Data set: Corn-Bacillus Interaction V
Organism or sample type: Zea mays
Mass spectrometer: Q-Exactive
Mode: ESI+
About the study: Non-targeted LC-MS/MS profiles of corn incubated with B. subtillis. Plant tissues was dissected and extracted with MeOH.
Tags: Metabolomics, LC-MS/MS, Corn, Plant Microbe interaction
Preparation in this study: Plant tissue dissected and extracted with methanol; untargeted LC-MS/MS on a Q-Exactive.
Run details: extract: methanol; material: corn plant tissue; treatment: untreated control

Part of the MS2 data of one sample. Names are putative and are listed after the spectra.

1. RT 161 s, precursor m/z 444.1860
Vs, >50% | 161.096 [C11H13O+]
S, 15-50% | 105.018 [C3H5O4+]
M, 4-15% | 85.028 [C4H5O2+]; 87.009 [C3H3O3+]; 103.040 [C4H7O3+]; 127.039 [C6H7O3+]; 133.066; 162.100; 231.053
W, <4% | 97.029; 109.029; 145.051; 249.062; 265.052
2. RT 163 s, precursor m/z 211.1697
Vs, >50% | 109.101 [C8H13+]; 135.117 [C10H15+]; 166.050
S, 15-50% | 81.070 [C6H9+]; 88.953; 95.086 [C7H11+]; 107.086 [C8H11+]; 110.060; 119.086; 123.080 [C8H11O+]; 133.101 [C10H13+]; 137.096 [C9H13O+]; 151.148 [C11H19+]; 167.072; 175.148 [C13H19+]; 193.159 [C13H21O+]; 194.045
M, 4-15% | 83.049 [C5H7O+]; 83.086 [C6H11+]; 84.961; 88.076; 93.070 [C7H9+]; 95.049 [C6H7O+]; 109.065 [C7H9O+]; 110.105; 121.101 [C9H13+]; 122.061; 123.046; 123.117 [C9H15+]; 136.120; 138.055; 147.989; 149.062; 151.114; 167.056; 181.088
3. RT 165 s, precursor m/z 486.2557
Vs, >50% | 85.029 [C4H5O2+]; 145.050 [C6H9O4+]
S, 15-50% | 97.028 [C5H5O2+]; 127.039 [C6H7O3+]
M, 4-15% | 81.035; 91.040 [C3H7O3+]; 99.045; 99.118; 103.040 [C4H7O3+]; 109.030; 140.070; 144.067; 145.123 [C8H17O2+]; 146.055; 163.060 [C6H11O5+]; 289.165 [C14H25O6+]; 447.346
W, <4% | 86.032; 98.033; 127.113; 128.043
4. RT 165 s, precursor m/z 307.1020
Vs, >50% | 85.029 [C4H5O2+]; 103.039 [C4H7O3+]; 127.039 [C6H7O3+]
S, 15-50% | 81.034 [C5H5O+]; 97.028 [C5H5O2+]; 99.044 [C5H7O2+]; 109.029 [C6H5O2+]; 145.050 [C6H9O4+]; 245.070
M, 4-15% | 128.044; 187.060 [C8H11O5+]; 205.073; 263.080
W, <4% | 84.960; 104.043; 117.092; 163.062
5. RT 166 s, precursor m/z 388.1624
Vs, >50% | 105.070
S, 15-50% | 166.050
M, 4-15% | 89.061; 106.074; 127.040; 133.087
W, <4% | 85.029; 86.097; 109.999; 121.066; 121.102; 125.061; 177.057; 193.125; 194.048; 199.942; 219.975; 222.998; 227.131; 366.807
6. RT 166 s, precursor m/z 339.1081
Vs, >50% | 177.055 [C10H9O3+]
S, 15-50% | 145.028 [C9H5O2+]
M, 4-15% | 99.045 [C5H7O2+]; 127.041; 137.060 [C8H9O2+]; 178.058
W, <4% | 81.034; 109.029; 321.100
7. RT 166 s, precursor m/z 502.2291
Vs, >50% | 85.029 [C4H5O2+]; 103.039 [C4H7O3+]; 127.039 [C6H7O3+]; 145.050 [C6H9O4+]; 161.096 [C11H13O+]; 163.060 [C6H11O5+]
S, 15-50% | 271.081 [C12H15O7+]; 307.102 [C12H19O9+]
M, 4-15% | 97.029 [C5H5O2+]; 99.045 [C5H7O2+]; 109.030; 128.044; 133.065 [C9H9O+]; 140.070; 146.055; 162.100; 164.065; 187.063 [C11H9NO2+•]; 194.047; 289.091; 308.109; 447.357
W, <4% | 89.061; 104.043; 133.057; 165.093; 167.072; 205.073; 219.140
8. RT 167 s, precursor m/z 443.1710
Vs, >50% | 107.049 [C7H7O+]
S, 15-50% | 85.029 [C4H5O2+]; 89.060 [C4H9O2+]; 131.049 [C9H7O+]; 133.086 [C6H13O3+]; 145.065 [C10H9O+]; 251.107 [C17H15O2+]; 263.106 [C18H15O2+]
M, 4-15% | 87.045 [C4H7O2+]; 97.028 [C5H5O2+]; 102.069; 108.053; 109.029 [C6H5O2+]; 127.040; 133.066; 157.065 [C11H9O+]; 161.098; 169.067; 177.113 [C8H17O4+]; 179.109; 235.115; 252.114; 264.114; 281.177
W, <4% | 81.034; 140.070; 146.069; 245.099
9. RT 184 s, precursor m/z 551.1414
Vs, >50% | 153.018 [C7H5O4+]; 303.085 [C16H15O6+]
S, 15-50% | 171.029 [C7H7O5+]; 177.055 [C10H9O3+]; 304.090
M, 4-15% | 85.029 [C4H5O2+]; 97.030; 127.041; 140.069; 145.030; 145.051; 179.036; 195.031
W, <4% | 81.034; 86.948; 109.029; 127.032; 147.046; 151.076; 154.022; 159.030; 169.050; 219.031; 266.152; 512.452
10. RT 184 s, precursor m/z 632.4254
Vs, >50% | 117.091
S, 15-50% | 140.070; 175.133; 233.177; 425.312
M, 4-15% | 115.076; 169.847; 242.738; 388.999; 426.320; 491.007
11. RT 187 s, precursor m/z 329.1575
Vs, >50% | 185.042 [C6H10NaO5+]; 329.157 [C14H26NaO7+ precursor]
M, 4-15% | 167.107 [C10H15O2+]; 186.046
W, <4% | 124.088; 165.115; 207.127
12. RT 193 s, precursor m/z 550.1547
Vs, >50% | 177.055 [C10H9O3+]
S, 15-50% | 145.028 [C9H5O2+]
M, 4-15% | 178.060; 194.048; 321.103
W, <4% | 161.062; 379.706
13. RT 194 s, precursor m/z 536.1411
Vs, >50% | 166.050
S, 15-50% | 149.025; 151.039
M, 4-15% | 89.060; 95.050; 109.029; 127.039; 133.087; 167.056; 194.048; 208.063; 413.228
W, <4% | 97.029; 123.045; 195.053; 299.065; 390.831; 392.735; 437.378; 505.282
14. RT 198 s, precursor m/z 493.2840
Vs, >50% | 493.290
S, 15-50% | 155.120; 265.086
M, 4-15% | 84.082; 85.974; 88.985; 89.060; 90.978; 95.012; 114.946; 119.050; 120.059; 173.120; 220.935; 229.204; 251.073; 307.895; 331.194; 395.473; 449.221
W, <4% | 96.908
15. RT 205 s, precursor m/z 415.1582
Vs, >50% | 271.042 [C9H12NaO8+]; 415.157 [C17H28NaO10+ precursor]
S, 15-50% | 227.053 [C8H12NaO6+]; 371.167 [C16H28NaO8+]
M, 4-15% | 167.032 [C6H8NaO4+]; 185.045 [C8H9O5+]; 272.050; 372.172
W, <4% | 127.000 [C3H4NaO4+]; 167.072; 167.107 [C10H15O2+]; 228.060; 271.015; 289.056; 329.158 [C14H26NaO7+]
16. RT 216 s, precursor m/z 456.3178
Vs, >50% | 131.070 [C6H11O3+]
S, 15-50% | 103.076 [C5H11O2+]
M, 4-15% | 117.092 [C6H13O2+]; 132.074
W, <4% | 87.888; 162.812; 189.114
17. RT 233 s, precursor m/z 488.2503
Vs, >50% | 85.029 [C4H5O2+]; 105.018 [C3H5O4+]; 127.039 [C6H7O3+]
S, 15-50% | 97.029 [C5H5O2+]; 109.029 [C6H5O2+]; 145.050 [C6H9O4+]; 159.031 [C9H5NO2+•]
M, 4-15% | 87.008 [C3H3O3+]; 110.116; 128.043; 177.056; 196.899; 199.150; 231.053 [C12H9NO4+•]; 239.737; 270.759; 323.038; 447.352
18. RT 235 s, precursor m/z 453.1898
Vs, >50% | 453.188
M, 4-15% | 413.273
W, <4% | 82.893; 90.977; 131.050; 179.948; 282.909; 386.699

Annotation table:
1 (444.1860): Likely formula C20H26O10 ([M+NH4]+, ion C20H30NO10+). (p = 0.95)
2 (211.1697): Likely formula C13H22O2 ([M+H]+, ion C13H23O2+).
3 (486.2557): Likely formula C20H36O12 ([M+NH4]+, ion C20H40NO12+). (p = 1.00)
4 (307.1020): Composition C12H19O9+; not identified further. (p = 1.00).
Possible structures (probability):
CC(O)(CC(=O)O)CC(=O)OCC1OC(O)C(O)C(O)C1O as [M+H-H2O]+: 0.30
OCC1=CC(O)C(O)C(OC2C(CO)OC(O)C(O)C2O)O1 as [M+H-H2O]+: 0.04
CC(=O)OCC1OC(OC2COC(=O)C2)C(O)C(O)C1O as [M+H]+ (in silico): 0.04
other: 0.62
5 (388.1624): Unknown.
6 (339.1081): Composition C16H19O8+; not identified further. (p = 0.98)
7 (502.2291): Likely formula C23H32O11 ([M+NH4]+, ion C23H36NO11+). (p = 0.96)
8 (443.1710): Composition C24H27O8+; not identified further.
Possible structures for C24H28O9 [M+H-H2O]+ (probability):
OCC=Cc1ccc2c(c1)C(CO)C(c1ccc(OC3OC(CO)C(O)C(O)C3O)cc1)O2 (in silico): 0.13
other: 0.87
9 (551.1414): Likely formula C25H26O14 ([M+H]+, ion C25H27O14+). Likely class: Flavonoids.
Possible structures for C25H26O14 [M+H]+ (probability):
COc1ccc(C2CC(=O)c3c(O)cc(OC4OC(COC(=O)CC(=O)O)C(O)C(O)C4O)cc3O2)cc1O (in silico): 0.19
other: 0.81
10 (632.4254): Unassigned.
11 (329.1575): Likely formula C14H26O7 ([M+Na]+, ion C14H26NaO7+).
12 (550.1547): Composition C25H28NO13+; not identified further. Likely class: Cinnamic acids and derivatives. (p = 0.99)
13 (536.1411): The ion is best explained as C25H21F2N7O3P+.
14 (493.2840): No annotation.
15 (415.1582): Likely formula C17H28O10 ([M+Na]+, ion C17H28NaO10+).
Possible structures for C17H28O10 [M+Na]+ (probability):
CCCCCCCC(=O)OC1OC(COC(=O)CC(=O)O)C(O)C(O)C1O (in silico): 0.19
other: 0.81
16 (456.3178): Likely formula C21H42O9 ([M+NH4]+, ion C21H46NO9+). Likely class: Organooxygen compounds. (p = 0.97).
Possible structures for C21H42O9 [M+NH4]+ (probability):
CC(O)COC(C)COC(C)COC(C)COC(C)COC(C)COC(C)C(=O)O (in silico): 0.19
CC(O)COC(C)COC(C)COC(C)COC(C)COC(C)COCCC(=O)O: 0.08
other: 0.73
17 (488.2503): Composition C23H38NO10+; not identified further.
18 (453.1898): Not annotated.
